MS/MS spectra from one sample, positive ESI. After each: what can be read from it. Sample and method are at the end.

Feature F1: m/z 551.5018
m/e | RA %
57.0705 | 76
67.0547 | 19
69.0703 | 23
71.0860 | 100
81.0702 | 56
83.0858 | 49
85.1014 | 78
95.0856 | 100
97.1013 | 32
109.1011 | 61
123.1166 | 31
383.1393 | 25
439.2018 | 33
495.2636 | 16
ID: Ion formula C35H67O4+; adduct and structure open. Likely class: Glycerolipids. Retention time: 11.8 min.
Annotated peaks: 109.1011: C8H13+; 97.1013: C7H13+; 95.0856: C7H11+; 85.1014: C6H13+; 83.0858: C6H11+; 81.0702: C6H9+; 71.0860: C5H11+; 69.0703: C5H9+; 67.0547: C5H7+; 57.0705: C4H9+

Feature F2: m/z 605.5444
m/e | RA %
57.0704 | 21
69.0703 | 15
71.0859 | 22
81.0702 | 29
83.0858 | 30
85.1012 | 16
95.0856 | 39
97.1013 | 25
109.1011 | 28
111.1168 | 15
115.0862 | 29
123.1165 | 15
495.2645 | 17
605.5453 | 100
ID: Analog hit: DG 34:1 | [M+H-H2O]+ | delta +28.0313 | +C2H4. (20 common, 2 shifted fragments) That gives C39H73O4+. The link is tentative. Retention time: 9.7 min.
Annotated peaks: 605.5453: C39H73O4+ precursor; 111.1168: C8H15+; 109.1011: C8H13+; 97.1013: C7H13+; 95.0856: C7H11+; 85.1012: C6H13+; 83.0858: C6H11+; 81.0702: C6H9+; 71.0859: C5H11+; 69.0703: C5H9+; 57.0704: C4H9+

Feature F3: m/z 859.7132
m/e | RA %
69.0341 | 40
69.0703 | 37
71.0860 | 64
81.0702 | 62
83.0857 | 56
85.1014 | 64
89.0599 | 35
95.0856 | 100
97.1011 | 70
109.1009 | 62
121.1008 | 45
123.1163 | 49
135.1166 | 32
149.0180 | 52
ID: Ion formula probably C52H100KO6+. Retention time: 12.1 min.
Annotated peaks: 135.1166: C10H15+; 109.1009: C8H13+; 97.1011: C7H13+; 95.0856: C7H11+; 85.1014: C6H13+; 83.0857: C6H11+; 81.0702: C6H9+; 71.0860: C5H11+; 69.0703: C5H9+; 69.0341: C4H5O+

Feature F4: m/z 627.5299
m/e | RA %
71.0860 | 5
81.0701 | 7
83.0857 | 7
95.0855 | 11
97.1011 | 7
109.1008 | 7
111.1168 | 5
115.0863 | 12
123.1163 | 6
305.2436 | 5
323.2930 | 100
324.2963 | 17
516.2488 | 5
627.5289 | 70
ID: C39H72NaO4+; most likely C39H72O4 as [M+Na]+. No structure assigned. Likely class: Fatty Acyls. Retention time: 9.5 min.
Annotated peaks: 627.5289: C39H72NaO4+ precursor; 305.2436: C18H34NaO2+; 111.1168: C8H15+; 109.1008: C8H13+; 97.1011: C7H13+; 95.0855: C7H11+; 83.0857: C6H11+; 81.0701: C6H9+; 71.0860: C5H11+
Chance of each structure for C39H72O4 [M+Na]+: 2-[(Z)-octadec-9-enoyl]oxypropyl (Z)-octadec-9-enoate, CCCCCCCCC=CCCCCCCCC(=O)OCC(C)OC(=O)CCCCCCCC=CCCCCCCCC 30%; 3-[(Z)-octadec-9-enoyl]oxypropyl (Z)-octadec-9-enoate, CCCCCCCCC=CCCCCCCCC(=O)OCCCOC(=O)CCCCCCCC=CCCCCCCCC 19%; something else 51%

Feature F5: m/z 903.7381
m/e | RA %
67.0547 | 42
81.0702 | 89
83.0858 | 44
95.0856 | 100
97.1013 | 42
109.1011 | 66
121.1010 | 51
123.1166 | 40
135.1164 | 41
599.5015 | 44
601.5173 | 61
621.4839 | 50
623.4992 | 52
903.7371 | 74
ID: C57H100NaO6+; most likely C57H100O6 as [M+Na]+. No structure assigned. Likely class: Glycerolipids. Retention time: 10.9 min.
Annotated peaks: 903.7371: C57H100NaO6+ precursor; 623.4992: C39H68NaO4+; 135.1164: C10H15+; 109.1011: C8H13+; 97.1013: C7H13+; 95.0856: C7H11+; 83.0858: C6H11+; 81.0702: C6H9+; 67.0547: C5H7+

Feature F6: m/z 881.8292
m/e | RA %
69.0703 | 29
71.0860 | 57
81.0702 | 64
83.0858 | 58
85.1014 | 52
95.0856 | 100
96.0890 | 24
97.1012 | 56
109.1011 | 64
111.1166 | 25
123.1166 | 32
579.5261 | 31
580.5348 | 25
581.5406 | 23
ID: Ion formula C54H109N2O6+; adduct and structure open. This ion alone may not settle the call. Retention time: 12.2 min.
Annotated peaks: 111.1166: C8H15+; 109.1011: C8H13+; 97.1012: C7H13+; 95.0856: C7H11+; 85.1014: C6H13+; 83.0858: C6H11+; 81.0702: C6H9+; 71.0860: C5H11+; 69.0703: C5H9+

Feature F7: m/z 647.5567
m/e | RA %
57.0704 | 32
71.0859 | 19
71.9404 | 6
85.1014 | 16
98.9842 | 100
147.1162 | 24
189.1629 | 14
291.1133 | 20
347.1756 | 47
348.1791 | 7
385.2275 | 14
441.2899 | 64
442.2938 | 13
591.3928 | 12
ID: Ion formula probably C39H76NaO5+. Retention time: 9.8 min.
Annotated peaks: 189.1629: C14H21+; 147.1162: C11H15+; 85.1014: C6H13+; 71.0859: C5H11+; 57.0704: C4H9+

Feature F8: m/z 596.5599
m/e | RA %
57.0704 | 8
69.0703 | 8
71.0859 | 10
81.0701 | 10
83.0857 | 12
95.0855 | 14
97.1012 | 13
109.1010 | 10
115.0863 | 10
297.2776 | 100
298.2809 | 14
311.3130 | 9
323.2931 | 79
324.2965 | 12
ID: C37H74NO4+; most likely C37H70O4 as [M+NH4]+. No structure assigned. Retention time: 9.5 min.
Annotated peaks: 323.2931: C21H39O2+; 297.2776: C19H37O2+; 109.1010: C8H13+; 97.1012: C7H13+; 95.0855: C7H11+; 83.0857: C6H11+; 81.0701: C6H9+; 71.0859: C5H11+; 69.0703: C5H9+; 57.0704: C4H9+
Chance of each structure for C37H70O4 [M+NH4]+: [(2S)-2-hexadecanoyloxypropyl] (E)-octadec-9-enoate, CCCCCCCCC=CCCCCCCCC(=O)OCC(C)OC(=O)CCCCCCCCCCCCCCC 8%; 1-hexadecanoyloxypropan-2-yl (Z)-octadec-9-enoate, CCCCCCCCC=CCCCCCCCC(=O)OC(C)COC(=O)CCCCCCCCCCCCCCC 8%; something else 84%

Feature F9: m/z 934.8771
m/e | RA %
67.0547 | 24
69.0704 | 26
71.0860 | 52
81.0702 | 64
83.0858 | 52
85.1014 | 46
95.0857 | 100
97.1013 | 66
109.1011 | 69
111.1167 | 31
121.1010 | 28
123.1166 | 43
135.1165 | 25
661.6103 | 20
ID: Ion formula probably C59H116NO6+. Retention time: 13.1 min.
Annotated peaks: 661.6103: C43H81O4+; 135.1165: C10H15+; 111.1167: C8H15+; 109.1011: C8H13+; 97.1013: C7H13+; 95.0857: C7H11+; 85.1014: C6H13+; 83.0858: C6H11+; 81.0702: C6H9+; 71.0860: C5H11+; 69.0704: C5H9+; 67.0547: C5H7+

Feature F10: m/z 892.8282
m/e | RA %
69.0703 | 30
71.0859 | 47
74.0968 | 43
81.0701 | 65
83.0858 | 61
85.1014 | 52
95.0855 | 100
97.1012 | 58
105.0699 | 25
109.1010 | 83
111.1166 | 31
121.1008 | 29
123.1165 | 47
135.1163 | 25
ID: Ion formula C56H110NO6+; adduct and structure open. Likely class: Glycerolipids. Retention time: 12.5 min.
Annotated peaks: 135.1163: C10H15+; 111.1166: C8H15+; 109.1010: C8H13+; 105.0699: C8H9+; 97.1012: C7H13+; 95.0855: C7H11+; 85.1014: C6H13+; 83.0858: C6H11+; 81.0701: C6H9+; 71.0859: C5H11+; 69.0703: C5H9+

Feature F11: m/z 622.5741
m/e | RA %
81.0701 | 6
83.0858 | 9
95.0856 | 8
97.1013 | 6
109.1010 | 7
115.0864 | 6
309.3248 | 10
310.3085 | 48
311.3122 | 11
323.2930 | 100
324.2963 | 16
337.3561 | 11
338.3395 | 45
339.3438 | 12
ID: Ion formula C39H76NO4+; adduct and structure open. Likely class: Fatty Acyls. Retention time: 9.7 min.
Annotated peaks: 323.2930: C21H39O2+; 310.3085: C20H40NO+; 109.1010: C8H13+; 97.1013: C7H13+; 95.0856: C7H11+; 83.0858: C6H11+; 81.0701: C6H9+

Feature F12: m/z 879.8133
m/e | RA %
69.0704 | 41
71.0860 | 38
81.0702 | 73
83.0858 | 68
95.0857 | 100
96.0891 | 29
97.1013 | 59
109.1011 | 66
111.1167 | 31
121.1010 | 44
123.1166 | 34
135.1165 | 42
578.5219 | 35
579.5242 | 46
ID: Ion formula C54H107N2O6+; adduct and structure open. This ion alone may not settle the call. Retention time: 11.7 min.
Annotated peaks: 135.1165: C10H15+; 111.1167: C8H15+; 109.1011: C8H13+; 97.1013: C7H13+; 95.0857: C7H11+; 83.0858: C6H11+; 81.0702: C6H9+; 71.0860: C5H11+; 69.0704: C5H9+

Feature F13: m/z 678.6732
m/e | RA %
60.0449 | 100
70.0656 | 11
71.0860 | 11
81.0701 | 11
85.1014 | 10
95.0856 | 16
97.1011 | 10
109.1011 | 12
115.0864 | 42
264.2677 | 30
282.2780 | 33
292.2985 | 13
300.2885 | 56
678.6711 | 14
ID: Level 3: Cer 44:1;O2 | C44H87NO3 | [M+H]+. Retention time: 10.3 min.
Annotated peaks: 678.6711: C44H88NO3+ precursor; 300.2885: C18H38NO2+; 292.2985: C20H38N+; 282.2780: C18H36NO+; 264.2677: C18H34N+; 109.1011: C8H13+; 97.1011: C7H13+; 95.0856: C7H11+; 85.1014: C6H13+; 81.0701: C6H9+; 71.0860: C5H11+; 70.0656: C4H8N+; 60.0449: C2H6NO+

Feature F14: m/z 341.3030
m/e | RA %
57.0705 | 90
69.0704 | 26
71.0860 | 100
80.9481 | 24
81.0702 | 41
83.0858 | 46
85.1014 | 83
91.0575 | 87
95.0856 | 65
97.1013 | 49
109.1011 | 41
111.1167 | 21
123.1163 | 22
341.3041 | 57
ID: Ion formula C21H41O3+; adduct and structure open. Likely class: Glycerolipids. May be an in-source fragment. Retention time: 9.8 min.
Annotated peaks: 341.3041: C21H41O3+ precursor; 111.1167: C8H15+; 109.1011: C8H13+; 97.1013: C7H13+; 95.0856: C7H11+; 85.1014: C6H13+; 83.0858: C6H11+; 81.0702: C6H9+; 71.0860: C5H11+; 69.0704: C5H9+; 57.0705: C4H9+

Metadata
Organism or sample type: Mus musculus
Mass spectrometer: Q Exactive Plus
Sample: strain: Neuro-2a; treatment: imidacloprid; material: cells
Title: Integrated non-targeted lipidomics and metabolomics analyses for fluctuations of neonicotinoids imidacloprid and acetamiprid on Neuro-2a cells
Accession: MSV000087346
